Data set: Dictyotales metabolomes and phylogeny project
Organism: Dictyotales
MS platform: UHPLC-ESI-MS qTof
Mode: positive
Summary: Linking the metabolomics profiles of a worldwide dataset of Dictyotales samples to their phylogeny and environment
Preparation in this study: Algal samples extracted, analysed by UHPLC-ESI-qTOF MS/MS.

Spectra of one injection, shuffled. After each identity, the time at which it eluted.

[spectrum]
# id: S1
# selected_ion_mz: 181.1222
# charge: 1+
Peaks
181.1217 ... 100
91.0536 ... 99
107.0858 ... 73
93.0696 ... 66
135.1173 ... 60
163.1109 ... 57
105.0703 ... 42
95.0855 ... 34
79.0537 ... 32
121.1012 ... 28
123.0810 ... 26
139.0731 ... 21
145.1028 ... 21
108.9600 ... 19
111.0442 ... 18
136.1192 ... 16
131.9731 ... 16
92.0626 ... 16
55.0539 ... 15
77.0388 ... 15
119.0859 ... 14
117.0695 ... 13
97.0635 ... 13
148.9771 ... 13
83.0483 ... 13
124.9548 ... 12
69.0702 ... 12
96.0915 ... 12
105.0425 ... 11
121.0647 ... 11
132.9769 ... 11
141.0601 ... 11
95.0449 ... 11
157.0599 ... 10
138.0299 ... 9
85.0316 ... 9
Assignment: Fragment formulas: 107.0858 C8H11+, 93.0696 C7H9+, 91.0536 C7H7+. Composition C11H17O2+; not identified further. Confidence 1.00. RT = 480 s

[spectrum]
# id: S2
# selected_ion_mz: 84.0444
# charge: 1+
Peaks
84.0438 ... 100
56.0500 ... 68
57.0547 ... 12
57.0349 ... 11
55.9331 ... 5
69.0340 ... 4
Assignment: Composition C4H6NO+; not identified further. Confidence 0.91. RT = 59 s

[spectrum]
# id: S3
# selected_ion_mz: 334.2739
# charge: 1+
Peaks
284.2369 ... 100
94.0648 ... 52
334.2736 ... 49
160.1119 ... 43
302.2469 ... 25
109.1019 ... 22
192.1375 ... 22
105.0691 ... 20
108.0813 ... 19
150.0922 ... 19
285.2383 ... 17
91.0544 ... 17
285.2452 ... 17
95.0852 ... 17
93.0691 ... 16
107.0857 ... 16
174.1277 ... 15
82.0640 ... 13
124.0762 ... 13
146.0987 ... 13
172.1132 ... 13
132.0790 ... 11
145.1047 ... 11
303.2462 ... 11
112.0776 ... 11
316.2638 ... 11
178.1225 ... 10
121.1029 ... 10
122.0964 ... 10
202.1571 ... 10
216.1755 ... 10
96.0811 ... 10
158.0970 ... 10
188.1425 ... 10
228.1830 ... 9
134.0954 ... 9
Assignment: Main product ions: 302.2469 C20H32NO+, 284.2369 C20H30N+, 160.1119 C11H14N+, 94.0648 C6H8N+. C21H36NO2+; most likely C21H35NO2 as [M+H]+. No structure assigned. Confidence 0.81. RT = 465 s

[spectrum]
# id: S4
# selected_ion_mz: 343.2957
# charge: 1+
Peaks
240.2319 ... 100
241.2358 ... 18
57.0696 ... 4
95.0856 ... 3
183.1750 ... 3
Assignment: Fragments: 240.2319 C15H30NO+, 57.0696 C4H9+. Lauramidopropyl betaine, C19H38N2O3, [M+H]+, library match (level 2). SMILES CCCCCCCCCCCC(=O)NCCC[N+](C)(C)CC(=O)[O-] The spectrum does not place double bonds or branches. Class: Carboxylic acids and derivatives. RT = 500 s

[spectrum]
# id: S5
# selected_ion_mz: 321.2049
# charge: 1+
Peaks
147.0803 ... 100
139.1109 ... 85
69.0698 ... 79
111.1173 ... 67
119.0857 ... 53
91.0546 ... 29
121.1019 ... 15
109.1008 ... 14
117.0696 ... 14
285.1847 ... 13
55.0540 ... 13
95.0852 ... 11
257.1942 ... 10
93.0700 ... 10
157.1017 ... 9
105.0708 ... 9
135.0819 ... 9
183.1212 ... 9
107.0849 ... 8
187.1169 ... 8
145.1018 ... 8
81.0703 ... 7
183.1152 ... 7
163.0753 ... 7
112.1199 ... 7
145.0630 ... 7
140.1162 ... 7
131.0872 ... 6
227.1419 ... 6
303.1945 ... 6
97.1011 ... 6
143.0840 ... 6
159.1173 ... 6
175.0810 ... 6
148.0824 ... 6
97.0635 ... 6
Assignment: Fragments: 147.0803 C10H11O+, 139.1109 C9H15O+. C19H29O4+; most likely C19H28O4 as [M+H]+. No structure assigned. Confidence 0.82. RT = 498 s

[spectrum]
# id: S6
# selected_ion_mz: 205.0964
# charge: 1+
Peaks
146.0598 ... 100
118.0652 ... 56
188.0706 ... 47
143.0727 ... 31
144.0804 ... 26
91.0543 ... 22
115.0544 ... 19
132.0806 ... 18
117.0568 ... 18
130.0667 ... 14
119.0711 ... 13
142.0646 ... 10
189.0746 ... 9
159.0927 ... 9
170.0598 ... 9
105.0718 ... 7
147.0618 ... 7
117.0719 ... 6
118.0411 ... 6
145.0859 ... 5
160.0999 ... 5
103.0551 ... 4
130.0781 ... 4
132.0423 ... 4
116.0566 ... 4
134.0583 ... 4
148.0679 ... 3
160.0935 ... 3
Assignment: Neutral losses: H3N (ammonia) to 188.0706. Neutral formula C11H12N2O2 ([M+H]+); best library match Tryptophan, SMILES c1cccc2c(CC(N)C(=O)O)c[nH]c12. Isomers are not excluded. Class: Organoheterocyclic compounds / Indoles and derivatives. RT = 85 s

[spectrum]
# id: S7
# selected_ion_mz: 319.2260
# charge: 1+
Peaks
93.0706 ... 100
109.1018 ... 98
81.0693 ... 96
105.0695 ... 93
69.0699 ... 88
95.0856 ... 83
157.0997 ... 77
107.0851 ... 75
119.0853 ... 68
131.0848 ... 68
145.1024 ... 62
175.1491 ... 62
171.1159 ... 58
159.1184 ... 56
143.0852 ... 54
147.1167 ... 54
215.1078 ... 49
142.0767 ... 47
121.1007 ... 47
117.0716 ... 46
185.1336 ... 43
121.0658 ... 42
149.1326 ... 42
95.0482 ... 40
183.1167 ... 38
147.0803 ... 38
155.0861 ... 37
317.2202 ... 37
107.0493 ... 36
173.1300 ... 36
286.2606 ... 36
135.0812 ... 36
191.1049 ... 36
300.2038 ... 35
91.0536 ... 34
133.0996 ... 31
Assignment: Peaks explained: 109.1018 C8H13+, 105.0695 C8H9+, 93.0706 C7H9+, 81.0693 C6H9+. Composition C20H31O3+; not identified further. Confidence 1.00. RT = 510 s.
Possible structures for C20H30O3 [M+H]+ (probability): CC1=CC(=O)C(=O)C(C)CC(CO)C(C)CC2C=C(C)C2CC1 (0.11); something else (0.89)

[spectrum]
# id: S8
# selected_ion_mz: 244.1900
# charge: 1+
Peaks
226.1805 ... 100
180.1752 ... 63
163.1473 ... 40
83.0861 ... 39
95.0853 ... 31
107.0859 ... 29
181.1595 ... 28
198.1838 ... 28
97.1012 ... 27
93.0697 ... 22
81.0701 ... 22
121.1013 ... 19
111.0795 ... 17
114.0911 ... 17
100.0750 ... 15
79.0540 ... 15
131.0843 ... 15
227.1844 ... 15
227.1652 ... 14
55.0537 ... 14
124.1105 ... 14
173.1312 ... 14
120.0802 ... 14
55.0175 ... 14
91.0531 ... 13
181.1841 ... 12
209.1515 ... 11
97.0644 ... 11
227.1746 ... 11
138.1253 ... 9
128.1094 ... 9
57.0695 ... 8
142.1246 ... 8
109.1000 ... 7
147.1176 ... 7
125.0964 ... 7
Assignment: Peaks explained: 226.1805 C13H24NO2+, 180.1752 C12H22N+, 163.1473 C12H19+, 83.0861 C6H11+. Composition C13H26NO3+; not identified further. Likely class: Fatty Acyls. Confidence 1.00. RT = 467 s

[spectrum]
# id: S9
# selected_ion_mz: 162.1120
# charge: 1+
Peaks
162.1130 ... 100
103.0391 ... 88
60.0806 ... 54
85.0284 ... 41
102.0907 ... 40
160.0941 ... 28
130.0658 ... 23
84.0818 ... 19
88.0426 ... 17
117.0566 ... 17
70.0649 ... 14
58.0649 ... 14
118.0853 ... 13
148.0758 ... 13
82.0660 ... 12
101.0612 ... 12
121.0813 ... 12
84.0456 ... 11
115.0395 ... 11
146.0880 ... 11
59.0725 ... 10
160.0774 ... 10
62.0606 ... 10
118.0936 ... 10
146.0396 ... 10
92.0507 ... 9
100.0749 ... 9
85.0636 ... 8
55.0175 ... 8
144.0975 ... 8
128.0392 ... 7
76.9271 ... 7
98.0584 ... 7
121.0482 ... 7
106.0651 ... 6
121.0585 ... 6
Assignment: Composition C7H16NO3+; not identified further. Confidence 1.00. RT = 50 s

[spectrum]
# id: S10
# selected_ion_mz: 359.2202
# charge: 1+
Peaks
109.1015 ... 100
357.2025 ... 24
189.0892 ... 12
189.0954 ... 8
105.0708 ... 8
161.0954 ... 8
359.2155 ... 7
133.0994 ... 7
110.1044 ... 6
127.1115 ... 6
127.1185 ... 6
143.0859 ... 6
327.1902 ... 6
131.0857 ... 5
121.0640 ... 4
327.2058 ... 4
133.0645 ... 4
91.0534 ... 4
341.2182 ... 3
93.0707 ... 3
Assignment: Main product ions: 161.0954 C11H13O+, 143.0859 C11H11+, 131.0857 C10H11+, 127.1115 C8H15O+, 109.1015 C8H13+, 105.0708 C8H9+. Composition C22H31O4+; not identified further. Confidence 1.00. RT = 514 s

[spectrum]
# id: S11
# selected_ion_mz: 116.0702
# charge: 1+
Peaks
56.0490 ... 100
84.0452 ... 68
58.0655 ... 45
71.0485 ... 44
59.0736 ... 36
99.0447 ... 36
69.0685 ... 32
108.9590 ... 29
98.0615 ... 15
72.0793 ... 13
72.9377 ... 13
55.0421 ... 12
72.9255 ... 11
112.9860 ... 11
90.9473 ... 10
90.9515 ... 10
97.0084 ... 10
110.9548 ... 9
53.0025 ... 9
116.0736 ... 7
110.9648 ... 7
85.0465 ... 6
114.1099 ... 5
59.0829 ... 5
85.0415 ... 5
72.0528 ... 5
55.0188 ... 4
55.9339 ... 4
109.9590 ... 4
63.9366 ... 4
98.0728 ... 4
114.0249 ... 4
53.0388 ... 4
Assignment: Fragments: 84.0452 C4H6NO+, 56.0490 C3H6N+. C5H10NO2+; most likely C5H9NO2 as [M+H]+. No structure assigned. Confidence 0.92. RT = 70 s.
Possible structures for C5H9NO2 [M+H]+ (probability): 2-methoxy-3,4-dihydro-2H-pyrrol-5-ol, COC1CCC(O)=N1 (0.05); methyl (E)-4-aminobut-2-enoate, COC(=O)C=CCN (0.05); something else (0.90)

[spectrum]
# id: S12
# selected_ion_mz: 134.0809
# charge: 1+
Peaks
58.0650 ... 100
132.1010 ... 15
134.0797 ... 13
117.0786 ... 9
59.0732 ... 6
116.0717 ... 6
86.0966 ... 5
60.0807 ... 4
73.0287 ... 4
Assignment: Composition C5H12NO3+; not identified further. Confidence 1.00. RT = 48 s
